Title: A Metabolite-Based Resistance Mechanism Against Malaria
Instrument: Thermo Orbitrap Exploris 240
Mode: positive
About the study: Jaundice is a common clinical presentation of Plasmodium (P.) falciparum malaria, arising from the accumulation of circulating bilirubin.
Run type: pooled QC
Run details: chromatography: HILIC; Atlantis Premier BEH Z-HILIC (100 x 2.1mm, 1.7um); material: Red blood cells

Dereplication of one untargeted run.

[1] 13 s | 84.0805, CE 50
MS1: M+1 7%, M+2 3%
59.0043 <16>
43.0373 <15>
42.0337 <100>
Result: Composition C5H10N+; not identified further. May be an in-source fragment.
Peak assignments: 42.0337: C2H4N+

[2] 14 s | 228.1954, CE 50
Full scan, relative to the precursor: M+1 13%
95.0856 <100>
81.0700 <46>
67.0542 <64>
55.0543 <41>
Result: Composition C13H26NO2+; not identified further.
Peak assignments: 55.0543: C4H7+; 67.0542: C5H7+; 81.0700: C6H9+; 95.0856: C7H11+

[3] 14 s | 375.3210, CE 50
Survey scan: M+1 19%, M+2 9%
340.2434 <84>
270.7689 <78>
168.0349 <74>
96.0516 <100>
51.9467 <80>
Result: Unassigned.

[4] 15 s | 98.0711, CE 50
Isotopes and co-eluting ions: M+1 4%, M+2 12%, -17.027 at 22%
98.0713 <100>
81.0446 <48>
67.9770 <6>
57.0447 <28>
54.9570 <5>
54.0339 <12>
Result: Composition C4H8N3+; not identified further.
Peak assignments: 54.0339: C3H4N+; 57.0447: C2H5N2+; 81.0446: C4H5N2+; 98.0713: C4H8N3+ (precursor)

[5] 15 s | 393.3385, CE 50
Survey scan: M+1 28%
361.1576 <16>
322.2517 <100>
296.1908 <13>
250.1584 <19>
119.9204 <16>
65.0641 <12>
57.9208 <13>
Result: Unassigned.

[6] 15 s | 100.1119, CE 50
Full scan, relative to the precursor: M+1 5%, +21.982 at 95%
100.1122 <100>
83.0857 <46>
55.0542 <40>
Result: Composition C6H14N+; not identified further.
Peak assignments: 55.0542: C4H7+; 83.0857: C6H11+; 100.1122: C6H14N+ (precursor)

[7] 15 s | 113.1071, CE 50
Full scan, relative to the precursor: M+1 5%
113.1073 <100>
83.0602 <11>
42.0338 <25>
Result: Composition C6H13N2+; not identified further.
Peak assignments: 42.0338: C2H4N+; 83.0602: C4H7N2+; 113.1073: C6H13N2+ (precursor)

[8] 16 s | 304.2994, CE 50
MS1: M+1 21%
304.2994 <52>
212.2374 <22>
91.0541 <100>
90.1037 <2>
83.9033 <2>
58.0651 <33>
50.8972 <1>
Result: Composition C21H38N+; not identified further.
Peak assignments: 58.0651: C3H8N+; 91.0541: C7H7+; 212.2374: C14H30N+; 304.2994: C21H38N+ (precursor)

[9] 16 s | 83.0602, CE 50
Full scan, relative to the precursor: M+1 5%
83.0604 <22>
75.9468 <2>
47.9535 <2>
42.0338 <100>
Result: Composition C4H7N2+; not identified further.
Peak assignments: 42.0338: C2H4N+; 83.0604: C4H7N2+ (precursor)

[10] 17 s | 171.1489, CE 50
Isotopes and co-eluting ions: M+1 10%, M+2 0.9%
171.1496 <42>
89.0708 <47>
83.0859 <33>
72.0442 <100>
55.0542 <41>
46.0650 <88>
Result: C9H18N2O, seen as [M+H]+; assigned to 3-Cyclohexyl-1,1-dimethylurea, CN(C)C(=O)NC1CCCCC1. Class: Organic carbonic acids and derivatives.
Peak assignments: 46.0650: C2H8N+; 55.0542: C4H7+; 72.0442: C3H6NO+; 83.0859: C6H11+ from *C1CCCCC1; 89.0708: C3H9N2O+; 171.1496: C9H19N2O+ (precursor)
Chance of each structure for C9H18N2O [M+H]+: 3-Cyclohexyl-1,1-dimethylurea, CN(C)C(=O)NC1CCCCC1 92%; other 8%

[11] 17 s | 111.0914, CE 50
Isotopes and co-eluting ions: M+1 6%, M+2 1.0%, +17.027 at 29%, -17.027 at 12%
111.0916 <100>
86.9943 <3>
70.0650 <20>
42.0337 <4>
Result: Composition C6H11N2+; not identified further.
Peak assignments: 42.0337: C2H4N+; 70.0650: C4H8N+; 111.0916: C6H11N2+ (precursor)

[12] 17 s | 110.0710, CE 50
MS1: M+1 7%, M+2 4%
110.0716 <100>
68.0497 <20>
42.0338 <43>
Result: Composition C5H8N3+; not identified further.
Peak assignments: 42.0338: C2H4N+; 68.0497: C4H6N+; 110.0716: C5H8N3+ (precursor)

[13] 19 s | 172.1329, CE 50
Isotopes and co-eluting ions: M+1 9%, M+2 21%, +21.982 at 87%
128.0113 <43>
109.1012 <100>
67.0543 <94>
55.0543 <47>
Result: Composition C9H18NO2+; not identified further.
Peak assignments: 55.0543: C4H7+; 67.0543: C5H7+; 109.1012: C8H13+

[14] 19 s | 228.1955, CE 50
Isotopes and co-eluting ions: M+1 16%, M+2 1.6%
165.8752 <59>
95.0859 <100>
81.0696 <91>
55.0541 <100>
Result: Composition C13H26NO2+; not identified further.
Peak assignments: 55.0541: C4H7+; 81.0696: C6H9+; 95.0859: C7H11+

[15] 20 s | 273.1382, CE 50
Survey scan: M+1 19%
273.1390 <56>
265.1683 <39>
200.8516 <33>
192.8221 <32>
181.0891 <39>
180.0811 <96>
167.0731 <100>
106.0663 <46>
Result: Composition C19H17N2+; not identified further.
Peak assignments: 167.0731: C12H9N+•; 180.0811: C13H10N+; 181.0891: C13H11N+•; 273.1390: C19H17N2+ (precursor)
Chance of each structure for C19H16N2 [M+H]+: 9-(2-pyridin-2-ylethyl)carbazole, c1ccc(CCn2c3ccccc3c3ccccc32)nc1 8%; 9-(2-pyridin-4-ylethyl)carbazole, c1ccc2c(c1)c1ccccc1n2CCc1ccncc1 6%; other 86%

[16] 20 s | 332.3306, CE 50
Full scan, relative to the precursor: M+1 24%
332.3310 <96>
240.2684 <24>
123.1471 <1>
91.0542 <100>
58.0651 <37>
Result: Benzyl-dimethyl-tetradecylammonium, CCCCCCCCCCCCCC[N+](C)(C)Cc1ccccc1 or a close isomer (C23H42N, [M]+). Class: Benzene and substituted derivatives.
Peak assignments: 58.0651: C3H8N+; 91.0542: C7H7+; 240.2684: C16H34N+; 332.3310: C23H42N+ (precursor)
Chance of each structure for C23H42N [M]+: Benzyl-dimethyl-tetradecylammonium, CCCCCCCCCCCCCC[N+](C)(C)Cc1ccccc1 97%; other 3%

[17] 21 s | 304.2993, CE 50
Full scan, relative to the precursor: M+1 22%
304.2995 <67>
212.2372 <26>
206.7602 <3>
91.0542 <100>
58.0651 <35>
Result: Benzododecinium, CCCCCCCCCCCC[N+](C)(C)Cc1ccccc1 or a close isomer (C21H38N, [M]+). Class: Benzene and substituted derivatives.
Peak assignments: 58.0651: C3H8N+; 91.0542: C7H7+; 212.2372: C14H30N+; 304.2995: C21H38N+ (precursor)
Chance of each structure for C21H38N [M]+: Benzododecinium, CCCCCCCCCCCC[N+](C)(C)Cc1ccccc1 97%; other 3%

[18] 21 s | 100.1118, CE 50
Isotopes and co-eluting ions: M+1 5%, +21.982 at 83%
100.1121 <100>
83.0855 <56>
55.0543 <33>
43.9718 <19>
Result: Composition C6H14N+; not identified further.
Peak assignments: 55.0543: C4H7+; 83.0855: C6H11+; 100.1121: C6H14N+ (precursor)

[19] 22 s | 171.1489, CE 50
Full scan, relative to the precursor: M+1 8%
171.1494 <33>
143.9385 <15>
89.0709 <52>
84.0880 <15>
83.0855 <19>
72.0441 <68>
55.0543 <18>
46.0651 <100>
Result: C9H18N2O, seen as [M+H]+; assigned to 3-Cyclohexyl-1,1-dimethylurea, CN(C)C(=O)NC1CCCCC1. Class: Organic carbonic acids and derivatives.
Peak assignments: 46.0651: C2H8N+; 55.0543: C4H7+; 72.0441: C3H6NO+; 83.0855: C6H11+ from *C1CCCCC1; 89.0709: C3H9N2O+; 171.1494: C9H19N2O+ (precursor)
Chance of each structure for C9H18N2O [M+H]+: 3-Cyclohexyl-1,1-dimethylurea, CN(C)C(=O)NC1CCCCC1 92%; other 8%

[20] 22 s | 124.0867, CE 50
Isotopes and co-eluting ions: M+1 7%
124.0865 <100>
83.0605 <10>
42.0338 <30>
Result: Composition C6H10N3+; not identified further.
Peak assignments: 42.0338: C2H4N+; 83.0605: C4H7N2+; 124.0865: C6H10N3+ (precursor)
